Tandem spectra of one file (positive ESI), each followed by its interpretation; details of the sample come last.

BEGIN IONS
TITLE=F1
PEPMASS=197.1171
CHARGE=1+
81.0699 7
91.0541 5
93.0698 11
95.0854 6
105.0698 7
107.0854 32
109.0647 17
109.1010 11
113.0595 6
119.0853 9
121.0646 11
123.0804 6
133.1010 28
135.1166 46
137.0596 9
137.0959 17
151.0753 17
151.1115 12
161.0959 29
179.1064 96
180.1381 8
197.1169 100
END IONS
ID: Neutral formula C11H16O3 ([M+H]+); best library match Loliolide, SMILES CC1(C)CC(O)CC2(C)OC(=O)C=C12. (Organoheterocyclic compounds / Benzofurans). tR 5.0 min.
Annotated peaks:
  81.0699 C6H9+
  91.0541 C7H7+
  93.0698 C7H9+
  95.0854 C7H11+
  105.0698 C8H9+
  107.0854 C8H11+
  109.0647 C7H9O+
  109.1010 C8H13+
  113.0595 C6H9O2+
  119.0853 C9H11+
  121.0646 C8H9O+
  123.0804 C8H11O+
  133.1010 C10H13+
  135.1166 C10H15+
  137.0596 C8H9O2+
  137.0959 C9H13O+
  151.0753 C9H11O2+
  151.1115 C10H15O+
  161.0959 C11H13O+
  179.1064 C11H15O2+
  197.1169 precursor

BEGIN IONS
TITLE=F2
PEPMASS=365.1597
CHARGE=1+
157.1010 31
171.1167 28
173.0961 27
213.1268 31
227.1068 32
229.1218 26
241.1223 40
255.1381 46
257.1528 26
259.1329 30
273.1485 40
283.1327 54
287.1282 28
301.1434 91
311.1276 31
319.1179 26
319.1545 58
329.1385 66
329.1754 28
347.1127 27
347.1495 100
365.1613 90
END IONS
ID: The ion is C19H25O7+. tR 5.0 min.
Annotated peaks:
  157.1010 C12H13+
  171.1167 C13H15+
  173.0961 C12H13O+
  213.1268 C15H17O+
  227.1068 C15H15O2+
  229.1218 C15H17O2+
  241.1223 C16H17O2+
  255.1381 C17H19O2+
  257.1528 C17H21O2+
  259.1329 C16H19O3+
  273.1485 C17H21O3+
  283.1327 C18H19O3+
  287.1282 C17H19O4+
  301.1434 C18H21O4+
  311.1276 C19H19O4+
  319.1179 C17H19O6+
  319.1545 C18H23O5+
  329.1385 C19H21O5+
  347.1495 C19H23O6+
  365.1613 precursor

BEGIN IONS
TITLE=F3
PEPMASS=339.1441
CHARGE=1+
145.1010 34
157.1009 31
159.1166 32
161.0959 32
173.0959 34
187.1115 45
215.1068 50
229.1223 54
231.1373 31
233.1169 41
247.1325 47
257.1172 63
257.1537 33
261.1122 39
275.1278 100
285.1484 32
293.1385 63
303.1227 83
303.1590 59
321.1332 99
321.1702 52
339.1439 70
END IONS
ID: Ion C17H23O7+, likely [M+H]+ of C17H22O7; structure open. tR 5.1 min.
Annotated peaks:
  145.1010 C11H13+
  157.1009 C12H13+
  159.1166 C12H15+
  161.0959 C11H13O+
  173.0959 C12H13O+
  187.1115 C13H15O+
  215.1068 C14H15O2+
  229.1223 C15H17O2+
  231.1373 C15H19O2+
  233.1169 C14H17O3+
  247.1325 C15H19O3+
  257.1172 C16H17O3+
  261.1122 C15H17O4+
  275.1278 C16H19O4+
  293.1385 C16H21O5+
  303.1227 C17H19O5+
  321.1332 C17H21O6+
  339.1439 precursor

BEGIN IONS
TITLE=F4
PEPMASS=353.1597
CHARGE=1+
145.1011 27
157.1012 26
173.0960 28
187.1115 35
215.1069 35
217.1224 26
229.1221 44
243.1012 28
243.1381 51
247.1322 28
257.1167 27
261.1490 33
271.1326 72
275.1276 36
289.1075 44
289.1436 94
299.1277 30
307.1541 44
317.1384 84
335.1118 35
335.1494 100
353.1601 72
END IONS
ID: The ion is C18H25O7+. tR 5.1 min.
Annotated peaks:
  145.1011 C11H13+
  157.1012 C12H13+
  173.0960 C12H13O+
  187.1115 C13H15O+
  215.1069 C14H15O2+
  217.1224 C14H17O2+
  229.1221 C15H17O2+
  243.1012 C15H15O3+
  243.1381 C16H19O2+
  247.1322 C15H19O3+
  257.1167 C16H17O3+
  261.1490 C16H21O3+
  271.1326 C17H19O3+
  275.1276 C16H19O4+
  289.1075 C16H17O5+
  289.1436 C17H21O4+
  299.1277 C18H19O4+
  307.1541 C17H23O5+
  317.1384 C18H21O5+
  335.1494 C18H23O6+
  353.1601 precursor

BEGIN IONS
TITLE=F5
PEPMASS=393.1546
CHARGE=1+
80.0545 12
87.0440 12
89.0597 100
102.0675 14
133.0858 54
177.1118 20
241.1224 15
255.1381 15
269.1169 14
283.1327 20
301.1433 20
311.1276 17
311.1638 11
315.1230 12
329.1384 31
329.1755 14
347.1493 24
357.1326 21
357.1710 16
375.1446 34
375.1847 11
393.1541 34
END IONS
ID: The ion is C20H25O8+. tR 5.1 min.
Annotated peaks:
  87.0440 C4H7O2+
  89.0597 C4H9O2+
  133.0858 C6H13O3+
  177.1118 C8H17O4+
  241.1224 C16H17O2+
  255.1381 C17H19O2+
  269.1169 C17H17O3+
  283.1327 C18H19O3+
  301.1433 C18H21O4+
  311.1276 C19H19O4+
  315.1230 C18H19O5+
  329.1384 C19H21O5+
  347.1493 C19H23O6+
  357.1326 C20H21O6+
  375.1446 C20H23O7+
  393.1541 precursor

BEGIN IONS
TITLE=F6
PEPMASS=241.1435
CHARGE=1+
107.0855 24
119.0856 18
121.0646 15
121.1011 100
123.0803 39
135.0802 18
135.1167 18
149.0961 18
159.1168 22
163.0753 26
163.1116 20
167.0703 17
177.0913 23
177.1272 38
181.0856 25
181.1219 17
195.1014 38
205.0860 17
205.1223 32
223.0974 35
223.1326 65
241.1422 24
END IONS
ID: Ion C13H21O4+, likely [M+H]+ of C13H20O4; structure open. tR 5.1 min.
Annotated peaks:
  107.0855 C8H11+
  119.0856 C9H11+
  121.0646 C8H9O+
  121.1011 C9H13+
  123.0803 C8H11O+
  135.0802 C9H11O+
  135.1167 C10H15+
  149.0961 C10H13O+
  159.1168 C12H15+
  163.0753 C10H11O2+
  163.1116 C11H15O+
  167.0703 C9H11O3+
  177.0913 C11H13O2+
  177.1272 C12H17O+
  181.0856 C10H13O3+
  181.1219 C11H17O2+
  195.1014 C11H15O3+
  205.1223 C13H17O2+
  223.1326 C13H19O3+
  241.1422 precursor

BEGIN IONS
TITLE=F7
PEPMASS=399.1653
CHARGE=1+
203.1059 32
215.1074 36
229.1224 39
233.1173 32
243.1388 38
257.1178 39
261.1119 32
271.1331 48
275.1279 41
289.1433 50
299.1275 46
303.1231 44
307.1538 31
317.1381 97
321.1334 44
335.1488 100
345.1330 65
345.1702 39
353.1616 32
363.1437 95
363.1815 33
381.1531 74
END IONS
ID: Ion C19H27O9+, likely [M+H]+ of C19H26O9; structure open. tR 5.2 min.
Annotated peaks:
  203.1059 C13H15O2+
  215.1074 C14H15O2+
  229.1224 C15H17O2+
  233.1173 C14H17O3+
  243.1388 C16H19O2+
  257.1178 C16H17O3+
  261.1119 C15H17O4+
  271.1331 C17H19O3+
  275.1279 C16H19O4+
  289.1433 C17H21O4+
  299.1275 C18H19O4+
  303.1231 C17H19O5+
  307.1538 C17H23O5+
  317.1381 C18H21O5+
  321.1334 C17H21O6+
  335.1488 C18H23O6+
  345.1330 C19H21O6+
  363.1437 C19H23O7+
  381.1531 C19H25O8+

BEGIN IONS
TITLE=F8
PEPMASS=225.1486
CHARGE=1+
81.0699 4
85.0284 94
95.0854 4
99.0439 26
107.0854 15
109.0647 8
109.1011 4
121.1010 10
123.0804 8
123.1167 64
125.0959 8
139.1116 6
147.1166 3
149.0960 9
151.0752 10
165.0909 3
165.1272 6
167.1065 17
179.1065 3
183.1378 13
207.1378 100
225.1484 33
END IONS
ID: Ion C13H21O3+, likely [M+H]+ of C13H20O3; structure open. tR 5.2 min.
Annotated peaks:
  85.0284 C4H5O2+
  99.0439 C5H7O2+
  107.0854 C8H11+
  109.0647 C7H9O+
  121.1010 C9H13+
  123.0804 C8H11O+
  123.1167 C9H15+
  125.0959 C8H13O+
  139.1116 C9H15O+
  149.0960 C10H13O+
  151.0752 C9H11O2+
  165.1272 C11H17O+
  167.1065 C10H15O2+
  183.1378 C11H19O2+
  207.1378 C13H19O2+
  225.1484 precursor

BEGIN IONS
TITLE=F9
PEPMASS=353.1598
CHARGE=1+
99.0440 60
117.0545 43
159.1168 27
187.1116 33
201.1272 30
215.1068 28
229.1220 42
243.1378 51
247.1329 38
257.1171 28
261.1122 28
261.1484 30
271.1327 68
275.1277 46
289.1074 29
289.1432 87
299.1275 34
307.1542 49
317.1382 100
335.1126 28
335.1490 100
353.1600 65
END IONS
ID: The ion is C18H25O7+. tR 5.2 min.
Annotated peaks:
  99.0440 C5H7O2+
  117.0545 C5H9O3+
  159.1168 C12H15+
  187.1116 C13H15O+
  201.1272 C14H17O+
  215.1068 C14H15O2+
  229.1220 C15H17O2+
  243.1378 C16H19O2+
  247.1329 C15H19O3+
  257.1171 C16H17O3+
  261.1122 C15H17O4+
  261.1484 C16H21O3+
  271.1327 C17H19O3+
  275.1277 C16H19O4+
  289.1074 C16H17O5+
  289.1432 C17H21O4+
  299.1275 C18H19O4+
  307.1542 C17H23O5+
  317.1382 C18H21O5+
  335.1490 C18H23O6+
  353.1600 precursor

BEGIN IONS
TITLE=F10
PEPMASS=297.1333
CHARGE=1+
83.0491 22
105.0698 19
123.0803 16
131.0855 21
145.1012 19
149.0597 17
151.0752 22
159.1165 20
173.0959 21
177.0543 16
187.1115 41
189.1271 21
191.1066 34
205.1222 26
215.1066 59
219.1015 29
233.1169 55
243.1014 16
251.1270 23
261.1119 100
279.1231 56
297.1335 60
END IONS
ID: Ion C15H21O6+, likely [M+H]+ of C15H20O6; structure open. tR 5.2 min.
Annotated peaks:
  83.0491 C5H7O+
  105.0698 C8H9+
  123.0803 C8H11O+
  131.0855 C10H11+
  145.1012 C11H13+
  149.0597 C9H9O2+
  151.0752 C9H11O2+
  159.1165 C12H15+
  173.0959 C12H13O+
  177.0543 C10H9O3+
  187.1115 C13H15O+
  189.1271 C13H17O+
  191.1066 C12H15O2+
  205.1222 C13H17O2+
  215.1066 C14H15O2+
  219.1015 C13H15O3+
  233.1169 C14H17O3+
  243.1014 C15H15O3+
  251.1270 C14H19O4+
  261.1119 C15H17O4+
  279.1231 C15H19O5+
  297.1335 precursor

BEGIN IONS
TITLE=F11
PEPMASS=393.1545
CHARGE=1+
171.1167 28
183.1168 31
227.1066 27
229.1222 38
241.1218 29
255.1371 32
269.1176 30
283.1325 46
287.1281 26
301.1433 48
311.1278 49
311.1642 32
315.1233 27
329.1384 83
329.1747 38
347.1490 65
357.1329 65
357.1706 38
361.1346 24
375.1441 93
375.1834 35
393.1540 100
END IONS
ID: The ion is C20H25O8+. tR 5.2 min.
Annotated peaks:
  171.1167 C13H15+
  183.1168 C14H15+
  227.1066 C15H15O2+
  229.1222 C15H17O2+
  241.1218 C16H17O2+
  255.1371 C17H19O2+
  269.1176 C17H17O3+
  283.1325 C18H19O3+
  287.1281 C17H19O4+
  301.1433 C18H21O4+
  311.1278 C19H19O4+
  315.1233 C18H19O5+
  329.1384 C19H21O5+
  347.1490 C19H23O6+
  357.1329 C20H21O6+
  375.1441 C20H23O7+
  393.1540 precursor

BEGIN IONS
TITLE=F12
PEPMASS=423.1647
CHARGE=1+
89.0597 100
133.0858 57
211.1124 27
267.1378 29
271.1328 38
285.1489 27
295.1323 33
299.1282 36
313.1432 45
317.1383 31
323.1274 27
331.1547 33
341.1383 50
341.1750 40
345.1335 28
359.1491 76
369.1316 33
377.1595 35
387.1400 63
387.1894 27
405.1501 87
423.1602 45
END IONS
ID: Ion C21H27O9+, likely [M+H]+ of C21H26O9; structure open. tR 5.2 min.
Annotated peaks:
  89.0597 C4H9O2+
  133.0858 C6H13O3+
  211.1124 C15H15O+
  267.1378 C18H19O2+
  271.1328 C17H19O3+
  285.1489 C18H21O3+
  295.1323 C19H19O3+
  299.1282 C18H19O4+
  313.1432 C19H21O4+
  317.1383 C18H21O5+
  323.1274 C20H19O4+
  331.1547 C19H23O5+
  341.1383 C20H21O5+
  345.1335 C19H21O6+
  359.1491 C20H23O6+
  377.1595 C20H25O7+
  423.1602 precursor

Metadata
Source given for the study: environmental samples
Mass spectrometer: Q Exactive
Study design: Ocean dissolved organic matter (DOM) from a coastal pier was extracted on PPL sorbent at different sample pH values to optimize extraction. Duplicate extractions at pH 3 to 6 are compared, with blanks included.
Preparation in this study: PPL solid-phase extraction of seawater DOM acidified to different pH; non-targeted LC-MS/MS on Q Exactive.
Material: seawater dissolved organic matter
Treatment: sample pH 5 before extraction
Setting: coastal pier, seawater
Extract: PPL solid-phase extraction at pH 5
Study: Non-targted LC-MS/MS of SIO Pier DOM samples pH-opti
Tags: DOM, non-targted metabolomics, San Diego, Ocean
Accession: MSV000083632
